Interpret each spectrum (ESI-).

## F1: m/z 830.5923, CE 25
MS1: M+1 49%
strong (>30%): 281.248 [C18H33O2-] 770.570 [C43H81NO8P- (loss of C2H4O2)]
weak (<5%): 506.325 [C25H49NO7P-]
-> Fragments are those of a phosphatidylcholine. Mass fits PC 18:1_18:1, C44H84NO8P, as [M+HCOO]-. Double-bond positions are not determined. tR 586 s.

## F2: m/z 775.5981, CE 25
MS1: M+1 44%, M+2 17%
strong (>30%): 715.576 [C40H80N2O6P- (loss of C2H4O2)]
medium (5-30%): 168.042 [C4H11NO4P-] 309.280 [C20H37O2-]
weak (<5%): 329.248 [C22H33O2-] 330.251
-> Level 3: SM 36:1;O2 | C41H83N2O6P | [M+HCOO]-. tR 587 s.

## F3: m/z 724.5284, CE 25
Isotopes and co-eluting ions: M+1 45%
strong (>30%): 279.233 [C18H31O2-] 281.248 [C18H33O2-] 724.529 [precursor]
medium (5-30%): 303.233 [C20H31O2-] 462.299 [C23H45NO6P-]
-> C41H75NO7P-; most likely C41H76NO7P as [M-H]-. No structure assigned. tR 588 s.

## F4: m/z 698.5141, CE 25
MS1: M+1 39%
strong (>30%): 255.233 [C16H31O2-] 279.233 [C18H31O2-] 698.514 [precursor]
medium (5-30%): 436.283 [C21H43NO6P-]
weak (<5%): 253.217 [C16H29O2-]
-> C39H73NO7P-; most likely C39H74NO7P as [M-H]-. No structure assigned. Likely class: Glycerophospholipids. tR 589 s.

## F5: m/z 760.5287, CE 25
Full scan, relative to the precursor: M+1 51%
strong (>30%): 283.243 [C21H31-] 327.233 [C22H31O2-] 450.299 [C22H45NO6P-] 760.530 [precursor]
medium (5-30%): 229.197 [C17H25-] 301.207 432.289 [C22H43NO5P-]
-> C44H75NO7P-; most likely C44H76NO7P as [M-H]-. No structure assigned. tR 589 s.

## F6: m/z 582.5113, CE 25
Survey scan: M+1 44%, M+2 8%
strong (>30%): 536.505 [C34H66NO3- (loss of CH2O2)]
medium (5-30%): 237.223 [C16H29O-] 280.264 [C18H34NO-] 506.492 [C33H64NO2- (loss of C2H4O3)]
weak (<5%): 254.248 [C16H32NO-]
-> Composition C35H68NO5-; not identified further. Likely class: Sphingolipids. tR 589 s.

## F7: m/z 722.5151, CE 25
strong (>30%): 303.233 [C20H31O2-] 722.513 [precursor]
medium (5-30%): 259.243 [C19H31-] 301.207 418.275 436.285
-> C41H73NO7P-; most likely C41H74NO7P as [M-H]-. No structure assigned. Likely class: Glycerophospholipids. tR 590 s.

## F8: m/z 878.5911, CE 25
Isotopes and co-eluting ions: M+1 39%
strong (>30%): 283.270 327.233 [C22H31O2-] 818.571 [C47H81NO8P- (loss of C2H4O2)]
medium (5-30%): 283.238 508.340 [C25H51NO7P-]
weak (<5%): 229.195 [C17H25-]
-> C49H85NO10P-; most likely C48H84NO8P as [M+HCOO]-. No structure assigned. Likely class: Glycerophospholipids. tR 590 s.

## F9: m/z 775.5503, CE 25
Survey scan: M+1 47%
strong (>30%): 281.248 [C18H33O2-] 283.264 [C18H35O2-] 715.576 775.549 [precursor]
medium (5-30%): 152.995 [C3H6O5P-] 255.233 [C16H31O2-] 309.280 [C20H37O2-]
weak (<5%): 168.042 419.256 [C21H40O6P-] 511.306
-> PG 18:0_18:1, C42H81O10P, [M-H]-; phosphatidylglycerol (or its isomer BMP) by its class-specific fragments. Chain lengths come from the fragments; sn-positions and double-bond positions are open. tR 591 s.

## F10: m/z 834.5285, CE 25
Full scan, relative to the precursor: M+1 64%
strong (>30%): 152.995 [C3H6O5P-] 283.265 [C18H35O2-] 419.258 747.498 [C43H72O8P- (loss of C3H5NO2)]
medium (5-30%): 78.958 [O3P-] 281.247 [C18H33O2-] 282.252 327.233 [C22H31O2-] 437.268 [C21H42O7P-] 463.221 774.581 834.529 [precursor]
-> Fragments are those of a phosphatidylserine. Mass fits PS 18:0_22:6, C46H78NO10P, as [M-H]-. Double-bond positions are not determined. tR 592 s.

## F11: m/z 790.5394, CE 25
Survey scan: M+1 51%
strong (>30%): 283.269 327.233 [C22H31O2-] 790.540 [precursor]
medium (5-30%): 140.011 [C2H7NO4P-] 196.037 [C5H11NO5P-] 229.197 [C17H25-] 283.237 480.309 [C23H47NO7P-]
weak (<5%): 301.213
-> C45H77NO8P-; most likely C45H78NO8P as [M-H]-. No structure assigned. tR 593 s.

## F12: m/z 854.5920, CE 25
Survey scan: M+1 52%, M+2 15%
strong (>30%): 283.264 [C18H35O2-] 303.233 [C20H31O2-] 794.571 [C45H81NO8P- (loss of C2H4O2)]
medium (5-30%): 259.243 [C19H31-] 508.341 [C25H51NO7P-]
-> PC 18:0_20:4, C46H84NO8P, [M+HCOO]-; phosphatidylcholine by its class-specific fragments. tR 593 s.

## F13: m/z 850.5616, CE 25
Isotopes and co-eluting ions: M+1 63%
strong (>30%): 255.233 [C16H31O2-] 327.233 [C22H31O2-] 790.540 [C45H77NO8P- (loss of C2H4O2)]
medium (5-30%): 152.995 [C3H6O5P-] 283.241 297.280 [C19H37O2-] 301.218 [C20H29O2-] 303.235 327.190 329.247 433.273 [C22H42O6P-] 480.311 [C30H42NO4-]
weak (<5%): 427.819 763.529 [C44H76O8P- (loss of C3H5NO2)]
-> Level 3: PC 16:0_22:6 | C46H80NO8P | [M+HCOO]-. tR 593 s.

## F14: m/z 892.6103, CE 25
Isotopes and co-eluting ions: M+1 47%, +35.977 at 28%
strong (>30%): 283.242 [C21H31-] 297.280 [C19H37O2-] 327.233 [C22H31O2-] 832.587 [C48H83NO8P- (loss of C2H4O2)]
medium (5-30%): 168.043 [C4H11NO4P-] 229.196 [C17H25-] 301.219 522.358 [C33H48NO4-] 892.605 [precursor]
weak (<5%): 504.346 [C26H51NO6P-] 832.435
-> Lipid: PC 19:0_22:6 (C49H86NO8P, [M+HCOO]-). Chain lengths come from the fragments; sn-positions and double-bond positions are open. tR 593 s.

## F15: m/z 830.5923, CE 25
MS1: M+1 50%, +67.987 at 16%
strong (>30%): 281.249 [C18H33O2-] 307.264 [C20H35O2-] 770.571 [C43H81NO8P- (loss of C2H4O2)]
medium (5-30%): 255.233 [C16H31O2-]
weak (<5%): 279.233 [C18H31O2-] 506.324 [C25H49NO7P-]
-> Fragments are those of a phosphatidylcholine. Mass fits PC 18:1_18:1, C44H84NO8P, as [M+HCOO]-. Chain lengths come from the fragments; sn-positions and double-bond positions are open. tR 594 s.

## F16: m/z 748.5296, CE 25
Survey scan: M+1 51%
strong (>30%): 329.249 [C22H33O2-] 748.529 [precursor]
medium (5-30%): 257.227 [C19H29-] 285.259 [C21H33-] 301.217 [C20H29O2-] 303.233 [C20H31O2-] 418.273 [C21H41NO5P-] 436.283 [C21H43NO6P-] 464.314 [C23H47NO6P-]
-> C43H75NO7P-; most likely C43H76NO7P as [M-H]-. No structure assigned. Likely class: Glycerophospholipids. tR 595 s.

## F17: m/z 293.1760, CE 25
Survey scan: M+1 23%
strong (>30%): 221.154 [C14H21O2- (loss of C3H4O2)] 236.105 [C13H16O4-•] 293.176 [precursor]
medium (5-30%): 193.159 [C13H21O-] 220.146 [C14H20O2-•] 249.186 [C16H25O2- (loss of CO2)]
-> Composition C17H25O4-; not identified further. tR 596 s.

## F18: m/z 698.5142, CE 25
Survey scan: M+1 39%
strong (>30%): 255.233 [C16H31O2-] 279.233 [C18H31O2-] 698.513 [precursor]
medium (5-30%): 251.201 [C16H27O2-] 253.218 [C16H29O2-] 436.283 [C21H43NO6P-]
-> C39H73NO7P-; most likely C39H74NO7P as [M-H]-. No structure assigned. Likely class: Glycerophospholipids. tR 596 s.

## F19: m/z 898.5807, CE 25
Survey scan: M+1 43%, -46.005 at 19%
strong (>30%): 112.985 [C2H2NaO4-] 303.233 [C20H31O2-] 898.582 [precursor]
medium (5-30%): 283.264 [C18H35O2-] 766.539 [C43H77NO8P-]
weak (<5%): 301.219 808.554
-> Composition C46H86NNaO12P-; not identified further. This ion alone may not settle the call. tR 597 s.

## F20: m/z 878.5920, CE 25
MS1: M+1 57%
strong (>30%): 283.270 327.233 [C22H31O2-] 818.571 [C47H81NO8P- (loss of C2H4O2)]
medium (5-30%): 283.238 508.341
weak (<5%): 168.043 [C4H11NO4P-] 229.195 [C17H25-]
-> C49H85NO10P-; most likely C48H84NO8P as [M+HCOO]-. No structure assigned. Likely class: Glycerophospholipids. tR 598 s.

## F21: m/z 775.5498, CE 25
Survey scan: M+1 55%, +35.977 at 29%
strong (>30%): 281.249 [C18H33O2-] 715.577 775.550 [precursor]
medium (5-30%): 152.995 [C3H6O5P-] 168.043 255.233 [C16H31O2-] 283.264 [C18H35O2-] 309.280 [C20H37O2-] 329.248 [C22H33O2-] 330.253
weak (<5%): 355.264 [C24H35O2-]
-> Head-group and chain ions give phosphatidylglycerol (or its isomer BMP): PG 18:0_18:1, C42H81O10P, [M-H]-. tR 598 s.

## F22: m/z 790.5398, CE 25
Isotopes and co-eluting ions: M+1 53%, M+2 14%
strong (>30%): 283.270 327.233 [C22H31O2-] 790.540 [precursor]
medium (5-30%): 140.011 196.037 229.196 [C17H25-] 283.238 480.310
-> C45H77NO8P-; most likely C45H78NO8P as [M-H]-. No structure assigned. Likely class: Glycerophospholipids. tR 599 s.

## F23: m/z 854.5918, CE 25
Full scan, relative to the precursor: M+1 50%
strong (>30%): 283.264 [C18H35O2-] 303.233 [C20H31O2-] 794.571 [C45H81NO8P- (loss of C2H4O2)]
medium (5-30%): 259.243 [C19H31-] 508.341 [C25H51NO7P-]
-> Fragments are those of a phosphatidylcholine. Mass fits PC 18:0_20:4, C46H84NO8P, as [M+HCOO]-. Chain lengths come from the fragments; sn-positions and double-bond positions are open. tR 599 s.

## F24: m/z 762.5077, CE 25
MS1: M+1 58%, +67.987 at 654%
strong (>30%): 255.233 [C16H31O2-] 283.241 327.233 [C22H31O2-] 329.249 [C22H33O2-]
medium (5-30%): 78.958 140.011 [C2H7NO4P-] 196.038 [C5H11NO5P-] 229.196 [C17H25-] 329.207 343.264 [C23H35O2-] 419.258 [C28H35O3-] 450.300 452.268 702.541
-> phosphatidylethanolamine; PE 16:0_22:6; C43H74NO8P; [M-H]-. tR 600 s.

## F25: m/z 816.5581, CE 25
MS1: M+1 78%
strong (>30%): 283.243 [C21H31-] 309.280 [C20H37O2-] 327.233 [C22H31O2-] 816.559 [precursor]
medium (5-30%): 140.011 [C2H7NO4P-] 229.197 279.233 [C18H31O2-] 301.208 329.247 506.327 [C32H44NO4-] 748.528 [C43H75NO7P- (loss of C4H4O)] 756.555
weak (<5%): 269.247 281.250
-> Fragments are those of a phosphatidylethanolamine. Mass fits PE 20:1_22:6, C47H80NO8P, as [M-H]-. tR 601 s.

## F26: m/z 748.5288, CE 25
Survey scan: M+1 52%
strong (>30%): 329.249 [C22H33O2-] 748.529 [precursor]
medium (5-30%): 285.259 [C21H33-] 418.274 436.283 [C21H43NO6P-]
weak (<5%): 301.215
-> C43H75NO7P-; most likely C43H76NO7P as [M-H]-. No structure assigned. Likely class: Glycerophospholipids. tR 602 s.

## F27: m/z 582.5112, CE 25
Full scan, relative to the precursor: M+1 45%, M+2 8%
strong (>30%): 536.505 [C34H66NO3- (loss of CH2O2)]
medium (5-30%): 237.222 [C16H29O-] 280.264 [C18H34NO-] 301.205 356.316 [C21H42NO3-]
weak (<5%): 254.249 [C16H32NO-]
-> Composition C35H68NO5-; not identified further. Likely class: Sphingolipids. tR 603 s.

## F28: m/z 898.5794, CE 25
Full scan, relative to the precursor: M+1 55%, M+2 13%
strong (>30%): 112.985 [C2H2NaO4-]
medium (5-30%): 303.233 [C20H31O2-]
weak (<5%): 898.581 [precursor]
-> Composition C46H86NNaO12P-; not identified further. This ion alone may not settle the call. tR 603 s.

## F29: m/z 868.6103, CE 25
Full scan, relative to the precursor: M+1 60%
strong (>30%): 269.249 [C17H33O2-] 331.264 [C22H35O2-] 808.586 [C46H83NO8P- (loss of C2H4O2)]
medium (5-30%): 283.265 301.232 303.234 317.249 [C21H33O2-] 494.327
-> Level 3: PC 17:0_22:4 | C47H86NO8P | [M+HCOO]-. tR 604 s.

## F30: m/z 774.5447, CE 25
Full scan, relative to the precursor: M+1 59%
strong (>30%): 329.249 [C22H33O2-] 774.545 [precursor]
medium (5-30%): 285.259 [C21H33-] 327.233 [C22H31O2-] 444.289 [C23H43NO5P-] 462.299 [C23H45NO6P-]
weak (<5%): 231.212 [C17H27-]
-> Composition C45H77NO7P-; not identified further. Likely class: Glycerophospholipids. tR 605 s.

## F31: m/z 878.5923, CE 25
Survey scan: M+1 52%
strong (>30%): 283.270 327.233 [C22H31O2-] 818.571 [C47H81NO8P- (loss of C2H4O2)]
medium (5-30%): 229.196 [C17H25-] 283.238 508.340 [C25H51NO7P-]
-> C49H85NO10P-; most likely C48H84NO8P as [M+HCOO]-. No structure assigned. Likely class: Glycerophospholipids. tR 605 s.

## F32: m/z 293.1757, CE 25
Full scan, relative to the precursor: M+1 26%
strong (>30%): 221.154 [C14H21O2- (loss of C3H4O2)] 236.105 [C13H16O4-•] 293.177 [precursor]
medium (5-30%): 193.159 [C13H21O-] 220.147 [C14H20O2-•] 249.186 [C16H25O2- (loss of CO2)]
-> Composition C17H25O4-; not identified further. tR 605 s.

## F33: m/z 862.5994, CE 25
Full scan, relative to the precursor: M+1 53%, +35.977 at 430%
strong (>30%): 283.241 327.233 [C22H31O2-] 492.345 [C25H51NO6P-] 802.577 [C47H81NO7P- (loss of C2H4O2)]
medium (5-30%): 152.995 [C3H6O5P-] 301.222 311.293 447.286 474.338 [C32H44NO2-] 775.530
weak (<5%): 78.958 299.079 305.236
-> C49H85NO9P-; most likely C48H84NO7P as [M+HCOO]-. No structure assigned. Likely class: Glycerophospholipids. tR 605 s.

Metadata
Organism or sample type: Mus musculus
Mass spectrometer: Thermo Q Exactive Plus Orbitrap
Study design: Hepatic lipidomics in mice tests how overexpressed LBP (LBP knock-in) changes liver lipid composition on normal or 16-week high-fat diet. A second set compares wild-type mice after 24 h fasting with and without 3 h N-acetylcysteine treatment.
Time: 3 h NAC
Treatment: 24 h fasting then N-acetylcysteine
Material: liver
Genotype: wild type
Method: negative mode, reversed phase C18
Title: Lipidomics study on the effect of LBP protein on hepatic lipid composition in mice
